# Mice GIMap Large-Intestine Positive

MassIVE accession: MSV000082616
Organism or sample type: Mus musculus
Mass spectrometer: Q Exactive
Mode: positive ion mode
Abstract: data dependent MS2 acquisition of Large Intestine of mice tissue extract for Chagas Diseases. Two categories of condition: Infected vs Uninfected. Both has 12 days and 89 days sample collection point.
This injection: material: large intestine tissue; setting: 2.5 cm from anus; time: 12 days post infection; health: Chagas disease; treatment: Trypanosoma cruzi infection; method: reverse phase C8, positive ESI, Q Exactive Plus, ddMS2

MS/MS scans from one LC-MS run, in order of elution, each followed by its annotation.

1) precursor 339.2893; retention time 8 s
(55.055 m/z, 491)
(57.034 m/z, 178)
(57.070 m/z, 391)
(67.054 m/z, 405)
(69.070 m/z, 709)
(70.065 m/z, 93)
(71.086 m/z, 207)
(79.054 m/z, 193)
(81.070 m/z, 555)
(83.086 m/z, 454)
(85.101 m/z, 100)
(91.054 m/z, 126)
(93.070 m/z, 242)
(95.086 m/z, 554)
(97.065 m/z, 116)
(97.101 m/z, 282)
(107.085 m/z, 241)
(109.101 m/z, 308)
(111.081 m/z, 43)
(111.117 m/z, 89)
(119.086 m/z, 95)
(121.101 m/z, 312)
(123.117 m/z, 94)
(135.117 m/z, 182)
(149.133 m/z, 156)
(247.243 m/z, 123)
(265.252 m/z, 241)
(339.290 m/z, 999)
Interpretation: Lipid MG 18:1 (C21H40O4, [M+H-H2O]+), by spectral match. Double-bond position and branching are not determined. Class: monoacylglycerol.
Fragment ions: 55.055: C4H7+; 57.034: C3H5O+; 57.070: C4H9+; 67.054: C5H7+; 69.070: C5H9+; 71.086: C5H11+; 79.054: C6H7+; 81.070: C6H9+; 83.086: C6H11+; 85.101: C6H13+; 91.054: C7H7+; 93.070: C7H9+; 95.086: C7H11+; 97.065: C6H9O+; 97.101: C7H13+; 107.085: C8H11+; 109.101: C8H13+; 111.081: C7H11O+; 111.117: C8H15+; 121.101: C9H13+; 123.117: C9H15+; 135.117: C10H15+; 149.133: C11H17+; 247.243: C18H31+ (loss of C3H8O3); 265.252: C18H33O+ (loss of C3H6O2); 339.290: C21H39O3+ precursor

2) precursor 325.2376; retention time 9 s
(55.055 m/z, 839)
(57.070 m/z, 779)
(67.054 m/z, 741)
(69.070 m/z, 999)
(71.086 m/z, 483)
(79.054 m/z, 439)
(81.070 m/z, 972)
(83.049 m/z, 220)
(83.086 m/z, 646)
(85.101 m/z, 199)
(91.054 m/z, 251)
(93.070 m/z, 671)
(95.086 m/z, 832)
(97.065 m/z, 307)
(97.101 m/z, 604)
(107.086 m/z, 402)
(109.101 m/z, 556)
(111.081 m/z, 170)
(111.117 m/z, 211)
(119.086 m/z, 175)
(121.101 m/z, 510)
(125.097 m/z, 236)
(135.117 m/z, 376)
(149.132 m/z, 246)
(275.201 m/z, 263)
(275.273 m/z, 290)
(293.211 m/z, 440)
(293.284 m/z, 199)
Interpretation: Ion formula C19H33O4+; adduct and structure open.
Fragment ions: 55.055: C4H7+; 57.070: C4H9+; 67.054: C5H7+; 69.070: C5H9+; 71.086: C5H11+; 79.054: C6H7+; 81.070: C6H9+; 83.049: C5H7O+; 83.086: C6H11+; 85.101: C6H13+; 91.054: C7H7+; 93.070: C7H9+; 95.086: C7H11+; 97.065: C6H9O+; 97.101: C7H13+; 107.086: C8H11+; 109.101: C8H13+; 111.081: C7H11O+; 111.117: C8H15+; 119.086: C9H11+; 121.101: C9H13+; 125.097: C8H13O+; 135.117: C10H15+; 149.132: C11H17+; 275.201: C18H27O2+ (loss of CH6O2); 293.211: C18H29O3+ (loss of CH4O)

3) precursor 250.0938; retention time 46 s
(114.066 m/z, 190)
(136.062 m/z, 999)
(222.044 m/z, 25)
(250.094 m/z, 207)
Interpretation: Tentative composition C10H12N5O3+. This ion alone may not settle the call.
Fragment ions: 114.066: C4H8N3O+; 136.062: C5H6N5+; 250.094: C10H12N5O3+ precursor

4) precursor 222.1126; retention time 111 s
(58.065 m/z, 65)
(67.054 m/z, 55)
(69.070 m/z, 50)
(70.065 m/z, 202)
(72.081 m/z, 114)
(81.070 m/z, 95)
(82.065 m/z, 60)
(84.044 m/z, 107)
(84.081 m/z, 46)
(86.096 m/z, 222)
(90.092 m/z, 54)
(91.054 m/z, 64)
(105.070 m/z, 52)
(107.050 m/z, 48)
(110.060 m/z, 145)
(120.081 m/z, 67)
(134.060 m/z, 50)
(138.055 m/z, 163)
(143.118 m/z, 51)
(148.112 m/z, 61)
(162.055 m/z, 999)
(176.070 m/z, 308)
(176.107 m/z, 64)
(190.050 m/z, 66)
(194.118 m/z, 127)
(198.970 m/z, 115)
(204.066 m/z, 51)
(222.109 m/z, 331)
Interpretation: Ion formula C12H16NO3+; adduct and structure open.
Fragment ions: 58.065: C3H8N+; 67.054: C5H7+; 69.070: C5H9+; 70.065: C4H8N+; 72.081: C4H10N+; 81.070: C6H9+; 82.065: C5H8N+; 84.044: C4H6NO+; 84.081: C5H10N+; 86.096: C5H12N+; 90.092: C4H12NO+; 91.054: C7H7+; 105.070: C8H9+; 107.050: C7H7O+; 110.060: C6H8NO+; 120.081: C8H10N+; 134.060: C8H8NO+ (loss of C4H8O2); 138.055: C7H8NO2+ (loss of C5H8O); 148.112: C10H14N+ (loss of C2H2O3); 162.055: C9H8NO2+ (loss of C3H8O); 176.070: C10H10NO2+ (loss of C2H6O); 176.107: C11H14NO+ (loss of CH2O2); 194.118: C11H16NO2+ (loss of CO)

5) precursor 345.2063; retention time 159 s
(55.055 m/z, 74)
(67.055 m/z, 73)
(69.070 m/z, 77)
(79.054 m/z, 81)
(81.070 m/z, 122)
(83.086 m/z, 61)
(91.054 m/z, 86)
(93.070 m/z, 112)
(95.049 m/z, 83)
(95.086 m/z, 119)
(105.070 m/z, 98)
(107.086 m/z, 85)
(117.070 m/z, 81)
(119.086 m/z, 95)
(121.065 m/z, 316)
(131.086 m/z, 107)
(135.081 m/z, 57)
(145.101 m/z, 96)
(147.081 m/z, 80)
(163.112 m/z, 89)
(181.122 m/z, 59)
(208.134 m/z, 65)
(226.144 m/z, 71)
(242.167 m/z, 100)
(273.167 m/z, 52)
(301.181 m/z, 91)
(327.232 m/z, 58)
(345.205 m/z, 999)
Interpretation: Ion formula C21H29O4+; adduct and structure open. Likely class: Steroids and steroid derivatives.
Fragment ions: 55.055: C4H7+; 67.055: C5H7+; 69.070: C5H9+; 79.054: C6H7+; 81.070: C6H9+; 83.086: C6H11+; 91.054: C7H7+; 93.070: C7H9+; 95.049: C6H7O+; 95.086: C7H11+; 105.070: C8H9+; 107.086: C8H11+; 117.070: C9H9+; 119.086: C9H11+; 121.065: C8H9O+; 131.086: C10H11+; 135.081: C9H11O+; 145.101: C11H13+; 147.081: C10H11O+; 163.112: C11H15O+; 181.122: C11H17O2+; 242.167: C17H22O+•; 301.181: C19H25O3+ (loss of C2H4O); 345.205: C21H29O4+ precursor
